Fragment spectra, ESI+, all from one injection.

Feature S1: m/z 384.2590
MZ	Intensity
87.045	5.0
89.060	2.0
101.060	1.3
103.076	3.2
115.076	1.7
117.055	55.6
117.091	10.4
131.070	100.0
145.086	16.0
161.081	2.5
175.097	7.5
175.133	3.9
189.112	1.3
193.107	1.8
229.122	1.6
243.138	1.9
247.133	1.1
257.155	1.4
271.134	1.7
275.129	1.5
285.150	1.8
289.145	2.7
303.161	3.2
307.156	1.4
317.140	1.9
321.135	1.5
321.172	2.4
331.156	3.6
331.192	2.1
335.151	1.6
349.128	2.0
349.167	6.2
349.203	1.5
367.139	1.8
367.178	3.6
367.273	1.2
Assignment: C17H38NO8+; most likely C17H34O8 as [M+NH4]+. No structure assigned. Confidence 0.98. Eluted at 363 s.
Peak formulas, by exact mass: 87.045 C4H7O2+ | 117.055 C5H9O3+ | 117.091 C6H13O2+ | 131.070 C6H11O3+ | 145.086 C7H13O3+ | 175.097 C8H15O4+

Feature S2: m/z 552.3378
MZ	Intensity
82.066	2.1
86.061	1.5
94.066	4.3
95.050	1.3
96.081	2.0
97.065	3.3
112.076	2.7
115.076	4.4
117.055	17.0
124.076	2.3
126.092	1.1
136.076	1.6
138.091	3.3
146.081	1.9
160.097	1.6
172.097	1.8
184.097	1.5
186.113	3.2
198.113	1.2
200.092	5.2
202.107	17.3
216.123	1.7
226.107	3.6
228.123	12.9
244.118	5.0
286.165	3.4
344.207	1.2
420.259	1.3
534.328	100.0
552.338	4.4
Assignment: C26H50NO11+; most likely C26H49NO11 as [M+H]+. No structure assigned. Confidence 0.94. Eluted at 382 s.
Peak formulas, by exact mass: 94.066 C6H8N+ | 115.076 C6H11O2+ | 117.055 C5H9O3+ | 200.092 C9H14NO4+ | 202.107 C9H16NO4+ | 228.123 C11H18NO4+ | 244.118 C11H18NO5+ | 534.328 C26H48NO10+ | 552.338 C26H50NO11+ precursor

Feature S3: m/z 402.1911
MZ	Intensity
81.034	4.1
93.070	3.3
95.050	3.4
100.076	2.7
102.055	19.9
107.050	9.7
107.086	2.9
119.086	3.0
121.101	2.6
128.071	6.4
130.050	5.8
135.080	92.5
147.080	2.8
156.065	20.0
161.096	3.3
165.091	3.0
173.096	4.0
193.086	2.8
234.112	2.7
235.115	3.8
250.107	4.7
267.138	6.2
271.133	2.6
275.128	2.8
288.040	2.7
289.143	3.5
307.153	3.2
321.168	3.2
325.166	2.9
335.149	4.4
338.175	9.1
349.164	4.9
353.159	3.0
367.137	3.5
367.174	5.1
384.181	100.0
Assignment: C22H28NO6+; most likely C22H27NO6 as [M+H]+. No structure assigned. Confidence 0.96. Eluted at 378 s.
Peak formulas, by exact mass: 81.034 C5H5O+ | 102.055 C4H8NO2+ | 107.050 C7H7O+ | 128.071 C6H10NO2+ | 130.050 C5H8NO3+ | 135.080 C9H11O+ | 156.065 C7H10NO3+ | 173.096 C12H13O+ | 250.107 C13H16NO4+ | 267.138 C18H19O2+ | 335.149 C18H23O6+ | 338.175 C21H24NO3+ | 384.181 C22H26NO5+

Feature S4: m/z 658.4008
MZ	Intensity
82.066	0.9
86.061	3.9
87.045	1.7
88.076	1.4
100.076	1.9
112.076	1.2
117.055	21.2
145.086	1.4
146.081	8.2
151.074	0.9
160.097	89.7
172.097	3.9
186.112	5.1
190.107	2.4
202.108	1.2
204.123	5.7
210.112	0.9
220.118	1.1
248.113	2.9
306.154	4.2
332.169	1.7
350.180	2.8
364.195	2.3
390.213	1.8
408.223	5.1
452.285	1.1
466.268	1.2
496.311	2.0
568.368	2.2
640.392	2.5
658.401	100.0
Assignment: C30H60NO14+; most likely C30H59NO14 as [M+H]+. No structure assigned. Confidence 0.90. Eluted at 380 s.
Peak formulas, by exact mass: 86.061 C4H8NO+ | 117.055 C5H9O3+ | 146.081 C6H12NO3+ | 160.097 C7H14NO3+ | 172.097 C8H14NO3+ | 186.112 C9H16NO3+ | 204.123 C9H18NO4+ | 306.154 C13H24NO7+ | 408.223 C18H34NO9+ | 658.401 C30H60NO14+ precursor

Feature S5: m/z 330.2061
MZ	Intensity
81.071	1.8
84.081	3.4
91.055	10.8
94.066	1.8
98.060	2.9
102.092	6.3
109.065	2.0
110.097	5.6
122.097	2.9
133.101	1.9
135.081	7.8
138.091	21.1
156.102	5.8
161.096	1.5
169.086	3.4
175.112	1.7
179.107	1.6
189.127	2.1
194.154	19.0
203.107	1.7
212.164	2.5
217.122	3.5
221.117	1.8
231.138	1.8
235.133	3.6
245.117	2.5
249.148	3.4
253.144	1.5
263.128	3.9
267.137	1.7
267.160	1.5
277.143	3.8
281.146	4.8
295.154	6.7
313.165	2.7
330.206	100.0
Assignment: Ion formula C20H28NO3+; adduct and structure open. Confidence 0.99. Eluted at 382 s.
Peak formulas, by exact mass: 81.071 C6H9+ | 84.081 C5H10N+ | 91.055 C7H7+ | 94.066 C6H8N+ | 98.060 C5H8NO+ | 102.092 C5H12NO+ | 109.065 C7H9O+ | 110.097 C7H12N+ | 122.097 C8H12N+ | 133.101 C10H13+ | 135.081 C9H11O+ | 138.091 C8H12NO+ | 156.102 C8H14NO2+ | 161.096 C11H13O+ | 169.086 C9H13O3+ | 175.112 C12H15O+ | 179.107 C11H15O2+ | 189.127 C13H17O+ | 194.154 C12H20NO+ | 203.107 C13H15O2+ | 212.164 C12H22NO2+ | 217.122 C14H17O2+ | 221.117 C13H17O3+ | 231.138 C15H19O2+ | 235.133 C14H19O3+ | 245.117 C15H17O3+ | 249.148 C15H21O3+ | 330.206 C20H28NO3+ precursor
Chance of each structure for C20H28NO3 [M]+: 0.14 CCCC[N+]1(C)C2CC(OC(=O)Cc3ccccc3)CC1C1OC12 | 0.86 something else

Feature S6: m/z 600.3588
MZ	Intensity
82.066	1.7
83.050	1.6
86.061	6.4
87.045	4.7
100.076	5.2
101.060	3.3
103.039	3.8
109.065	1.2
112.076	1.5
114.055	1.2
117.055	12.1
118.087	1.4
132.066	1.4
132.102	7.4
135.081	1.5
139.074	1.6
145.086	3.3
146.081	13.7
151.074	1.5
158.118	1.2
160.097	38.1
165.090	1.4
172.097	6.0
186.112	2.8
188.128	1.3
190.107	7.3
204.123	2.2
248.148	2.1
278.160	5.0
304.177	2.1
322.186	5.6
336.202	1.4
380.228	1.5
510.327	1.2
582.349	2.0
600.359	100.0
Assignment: The ion is best explained as C27H54NO13+. Eluted at 363 s.
Peak formulas, by exact mass: 82.066 C5H8N+ | 83.050 C5H7O+ | 86.061 C4H8NO+ | 87.045 C4H7O2+ | 100.076 C5H10NO+ | 101.060 C5H9O2+ | 103.039 C4H7O3+ | 117.055 C5H9O3+ | 132.102 C6H14NO2+ | 145.086 C7H13O3+ | 146.081 C6H12NO3+ | 160.097 C7H14NO3+ | 172.097 C8H14NO3+ | 186.112 C9H16NO3+ | 190.107 C8H16NO4+ | 204.123 C9H18NO4+ | 278.160 C12H24NO6+ | 304.177 C14H26NO6+ | 322.186 C14H28NO7+ | 582.349 C27H52NO12+ | 600.359 C27H54NO13+ precursor

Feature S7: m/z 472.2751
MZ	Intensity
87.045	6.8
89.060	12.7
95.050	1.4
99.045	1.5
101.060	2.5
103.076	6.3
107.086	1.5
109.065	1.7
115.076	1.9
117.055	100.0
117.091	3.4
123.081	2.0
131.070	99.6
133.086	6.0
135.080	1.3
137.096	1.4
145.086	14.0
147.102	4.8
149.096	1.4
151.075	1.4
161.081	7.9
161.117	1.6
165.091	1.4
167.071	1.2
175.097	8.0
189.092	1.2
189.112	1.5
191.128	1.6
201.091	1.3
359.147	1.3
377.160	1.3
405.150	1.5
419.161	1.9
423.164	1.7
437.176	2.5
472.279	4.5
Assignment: C20H42NO11+; most likely C20H38O11 as [M+NH4]+. No structure assigned. Class: Carboxylic acids and derivatives. Confidence 0.97. Eluted at 383 s.
Peak formulas, by exact mass: 87.045 C4H7O2+ | 89.060 C4H9O2+ | 103.076 C5H11O2+ | 117.055 C5H9O3+ | 131.070 C6H11O3+ | 133.086 C6H13O3+ | 145.086 C7H13O3+ | 147.102 C7H15O3+ | 161.081 C7H13O4+ | 175.097 C8H15O4+ | 472.279 C20H42NO11+ precursor
Chance of each structure for C20H38O11 [M+NH4]+: 0.17 CCOC(=O)CCOCCOCCOCCOCCOCCOCCOCC(=O)OC | 0.16 COC(=O)CCOCCOCCOCCOCCOCCOCCOCCC(=O)OC | 0.09 CCOC(=O)COCCOCCOCCOCCOCCOCCOCC(=O)OCC | 0.58 something else

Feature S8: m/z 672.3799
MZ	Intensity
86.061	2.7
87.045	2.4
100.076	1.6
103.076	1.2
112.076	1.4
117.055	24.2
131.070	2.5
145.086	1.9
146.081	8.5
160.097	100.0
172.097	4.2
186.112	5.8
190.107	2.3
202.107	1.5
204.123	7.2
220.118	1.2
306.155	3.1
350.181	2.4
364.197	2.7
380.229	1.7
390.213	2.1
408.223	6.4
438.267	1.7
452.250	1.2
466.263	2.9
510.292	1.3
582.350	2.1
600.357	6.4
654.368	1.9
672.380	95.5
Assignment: Tentative composition C30H58NO15+. Confidence 0.75. Eluted at 383 s.
Peak formulas, by exact mass: 117.055 C5H9O3+ | 146.081 C6H12NO3+ | 160.097 C7H14NO3+ | 172.097 C8H14NO3+ | 186.112 C9H16NO3+ | 204.123 C9H18NO4+ | 408.223 C18H34NO9+ | 672.380 C30H58NO15+ precursor

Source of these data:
Source given for the study: environmental samples
Mass spectrometer: Q Exactive
Preparation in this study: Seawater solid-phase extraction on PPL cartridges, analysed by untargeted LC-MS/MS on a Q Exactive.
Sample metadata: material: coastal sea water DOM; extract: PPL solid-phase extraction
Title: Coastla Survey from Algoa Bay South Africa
